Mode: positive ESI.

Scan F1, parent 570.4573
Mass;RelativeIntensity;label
85.1018;3;C6H13+
89.0601;19;C4H9O2+
107.0716;2;
117.0904;3;C6H13O2+
133.0866;14;C6H13O3+
161.1221;1;
177.1127;10;C8H17O4+
221.1373;2;C10H21O5+
271.2636;5;C17H35O2+
315.2898;2;
327.2001;3;C14H31O8+
371.2268;9;C16H35O9+
509.3928;2;
553.3324;2;
553.4314;49;C29H61O9+ loss of NH3
554.4348;20;
555.4380;2;
570.4567;100;C29H64NO9+ (precursor)
Assignment: Ion C29H64NO9+, likely [M+NH4]+ of C29H60O9; structure open. Likely class: Organooxygen compounds. (p = 0.95). Retention time: 6.9 min.
Possible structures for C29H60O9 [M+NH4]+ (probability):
- CCCCCCCCCCCCCOCCOCCOCCOCCOCCOCCOCCOCCO: 33%
- CC(C)CCCCCCCCCCOCCOCCOCCOCCOCCOCCOCCOCCO: 7%
- other: 60%

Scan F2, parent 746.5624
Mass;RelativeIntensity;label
85.1005;3;C6H13+
87.0437;3;C4H7O2+
89.0601;13;C4H9O2+
99.1149;2;
111.1177;2;
113.1325;2;C8H17+
133.0860;15;C6H13O3+
134.0903;2;
177.1135;8;C11H15NO+•
183.2144;1;
227.2355;2;C15H31O+
265.1662;2;C15H23NO3+•
271.2644;2;
308.2962;2;
729.5334;11;C37H77O13+ loss of NH3
730.5350;4;
744.4619;2;
746.5612;100;C37H80NO13+ (precursor)
Assignment: Composition C37H80NO13+; not identified further. Likely class: Organooxygen compounds. (p = 0.96). Retention time: 6.8 min.

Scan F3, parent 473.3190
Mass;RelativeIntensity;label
147.1166;5;C11H15+
173.0365;7;C7H10O3P+
249.0695;40;
250.0685;4;
305.1331;43;
306.1410;5;
361.1010;2;
361.1936;100;C21H30O3P+
362.2001;15;C21H31O3P+•
363.2055;6;
417.2103;2;
417.2559;33;C25H38O3P+ loss of C4H8
418.2606;12;
419.2580;3;
471.3284;5;
473.3197;60;C29H46O3P+ (precursor)
Assignment: Ion C29H46O3P+, likely [M+H]+ of C29H45O3P; structure open. Likely class: Benzene and substituted derivatives. (p = 0.92). Retention time: 8.4 min.
Possible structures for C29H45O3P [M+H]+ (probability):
- CC(C)(C)c1ccc(OP(C)(=O)Oc2ccc(C(C)(C)C)cc2C(C)(C)C)c(C(C)(C)C)c1: 25%
- bis(2,4-ditert-butylphenyl) methyl phosphite, COP(Oc1ccc(C(C)(C)C)cc1C(C)(C)C)Oc1ccc(C(C)(C)C)cc1C(C)(C)C: 14%
- Cc1cc(C(C)(C)C)c(OP(O)Oc2ccc(C(C)(C)C)cc2C(C)(C)C)c(C(C)(C)C)c1: 11%
- other: 50%

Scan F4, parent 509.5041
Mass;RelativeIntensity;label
141.1639;5;C10H21+
185.1220;5;
205.1007;5;
215.1413;6;
226.2185;15;
253.2652;10;
254.2484;48;C16H32NO+
255.2565;18;
271.2852;12;
281.2982;13;
282.2794;56;C18H36NO+
283.2360;7;C16H31N2O2+
283.2798;6;
299.3110;11;
300.3101;7;
310.3147;6;
311.3284;5;C21H43O+
509.5050;100;C32H65N2O2+ (precursor)
Assignment: Ion C32H65N2O2+, likely [M+H]+ of C32H64N2O2; structure open. Likely class: Fatty Acyls. (p = 0.90). Retention time: 9.7 min.
Possible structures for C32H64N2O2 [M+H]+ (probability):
- N-[2-(tetradecanoylamino)ethyl]hexadecanamide, CCCCCCCCCCCCCCCC(=O)NCCNC(=O)CCCCCCCCCCCCC: 50%
- other: 50%

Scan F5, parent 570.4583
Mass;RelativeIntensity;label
85.1014;4;C6H13+
89.0604;28;C4H9O2+
117.0920;6;
133.0858;27;C6H13O3+
134.0892;3;
177.1108;13;C8H17O4+
183.2126;4;
255.2317;5;C16H31O2+
265.1618;3;
271.2633;5;C17H35O2+
315.2868;5;
353.2193;3;
371.2278;9;C16H35O9+
372.2377;4;
553.4325;67;C29H61O9+ loss of NH3
554.4334;15;
555.4338;3;
570.4594;100;C29H64NO9+ (precursor)
Assignment: Ion C29H64NO9+, likely [M+NH4]+ of C29H60O9; structure open. Likely class: Organooxygen compounds. (p = 0.95). Retention time: 6.9 min.
Possible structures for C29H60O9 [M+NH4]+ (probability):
- CCCCCCCCCCCCCOCCOCCOCCOCCOCCOCCOCCOCCO: 33%
- CC(C)CCCCCCCCCCOCCOCCOCCOCCOCCOCCOCCOCCO: 7%
- other: 60%

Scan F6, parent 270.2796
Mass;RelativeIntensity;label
83.0848;4;C6H11+
95.0849;3;C7H11+
125.1295;2;
139.0797;3;
149.1301;2;
236.2361;3;C16H30N+ loss of CH6O
252.2630;1;
253.2742;3;
270.2790;100;C17H36NO+ (precursor)
Assignment: Composition C17H36NO+; not identified further. (p = 0.98). Retention time: 8.1 min.
Possible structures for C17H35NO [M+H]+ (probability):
- 1-aminoheptadec-3-en-2-ol, CCCCCCCCCCCCCC=CC(O)CN: 12%
- 17-aminoheptadec-9-en-7-ol, CCCCCCC(O)CC=CCCCCCCCN: 4%
- other: 84%

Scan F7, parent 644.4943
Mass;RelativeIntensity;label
85.1014;6;C6H13+
89.0601;23;C4H9O2+
91.0748;2;C4H11O2+
99.1162;4;C7H15+
113.1273;2;
133.0865;24;C6H13O3+
175.0968;2;C8H15O4+
177.1109;22;C8H17O4+
213.2243;4;
257.2466;4;C16H33O2+
269.1160;2;
283.2390;3;
361.1724;2;
625.9966;2;
627.4685;21;C32H67O11+ loss of NH3
628.4630;8;C31H66NO11+ loss of CH4
641.3412;4;
644.4955;100;C32H70NO11+ (precursor)
Assignment: Composition C32H70NO11+; not identified further. Likely class: Organooxygen compounds. (p = 0.98). Retention time: 6.6 min.

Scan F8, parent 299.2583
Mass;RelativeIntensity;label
79.0541;5;C6H7+
81.0717;7;
83.0846;9;C6H11+
95.0848;10;C7H11+
97.1011;16;C7H13+
107.0847;6;C8H11+
111.1163;9;C8H15+
123.1160;8;C9H15+
141.1276;29;C9H17O+
165.1261;9;
179.1441;6;
207.1764;5;
240.2301;9;
245.2247;12;C18H29+ loss of 3 H2O
253.2533;24;C17H33O+ loss of CH2O2
263.2351;18;C18H31O+ loss of 2 H2O
281.2464;20;C18H33O2+ loss of H2O
299.2578;100;C18H35O3+ (precursor)
Assignment: Composition C18H35O3+; not identified further. (p = 1.00). Retention time: 6.6 min.

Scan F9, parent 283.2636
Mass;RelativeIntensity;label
81.0712;22;
83.0862;32;C6H11+
85.1016;39;C6H13+
95.0859;22;C7H11+
97.1021;37;
121.1010;24;C9H13+
125.0969;26;
135.1169;59;C10H15+
139.1116;42;C9H15O+
149.1323;36;C11H17+
153.1276;33;C10H17O+
163.1481;21;
167.1424;31;C11H19O+
177.1635;34;
181.1569;20;
195.1708;19;
247.2419;95;C18H31+ loss of 2 H2O
265.2535;100;C18H33O+ loss of H2O
Assignment: Composition C18H35O2+; not identified further. (p = 1.00). Retention time: 6.5 min.

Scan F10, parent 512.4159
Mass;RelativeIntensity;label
87.0486;5;
89.0602;48;C4H9O2+
99.1163;5;C7H15+
113.1336;5;
133.0855;41;C6H13O3+
169.1955;5;C12H25+
177.1135;26;C11H15NO+•
213.2194;5;
221.1366;10;C10H21O5+
257.2469;16;C16H33O2+
258.2514;4;
301.2823;4;
327.2019;17;C14H31O8+
328.2098;4;
495.3894;100;C26H55O8+ loss of NH3
496.3925;42;
497.3915;9;
512.4158;84;C26H58NO8+ (precursor)
Assignment: Composition C26H58NO8+; not identified further. Likely class: Organooxygen compounds. (p = 0.99). Retention time: 6.6 min.

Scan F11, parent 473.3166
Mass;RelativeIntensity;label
98.9862;9;
107.9642;4;
117.0896;4;
147.1184;6;
173.0374;14;
174.0377;4;
249.0667;63;C13H14O3P+
250.0735;19;C13H15O3P+•
251.0811;6;C13H16O3P+
305.1281;44;C17H22O3P+
306.1321;9;
361.1934;100;C21H30O3P+
362.1973;27;
417.2558;88;C25H38O3P+ loss of C4H8
418.2609;11;
471.3351;9;
471.4712;5;
473.3177;83;C29H46O3P+ (precursor)
Assignment: Ion C29H46O3P+, likely [M+H]+ of C29H45O3P; structure open. Likely class: Benzene and substituted derivatives. (p = 0.91). Retention time: 8.4 min.
Possible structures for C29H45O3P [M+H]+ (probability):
- CC(C)(C)c1ccc(OP(C)(=O)Oc2ccc(C(C)(C)C)cc2C(C)(C)C)c(C(C)(C)C)c1: 25%
- bis(2,4-ditert-butylphenyl) methyl phosphite, COP(Oc1ccc(C(C)(C)C)cc1C(C)(C)C)Oc1ccc(C(C)(C)C)cc1C(C)(C)C: 14%
- Cc1cc(C(C)(C)C)c(OP(O)Oc2ccc(C(C)(C)C)cc2C(C)(C)C)c(C(C)(C)C)c1: 11%
- other: 50%

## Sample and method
Sample origin: Homo sapiens
Instrument: maXis
Study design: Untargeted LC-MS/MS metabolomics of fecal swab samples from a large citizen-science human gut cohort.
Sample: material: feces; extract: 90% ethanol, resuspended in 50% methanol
Title: AmericanGut3K dataset
Tags: Fecal
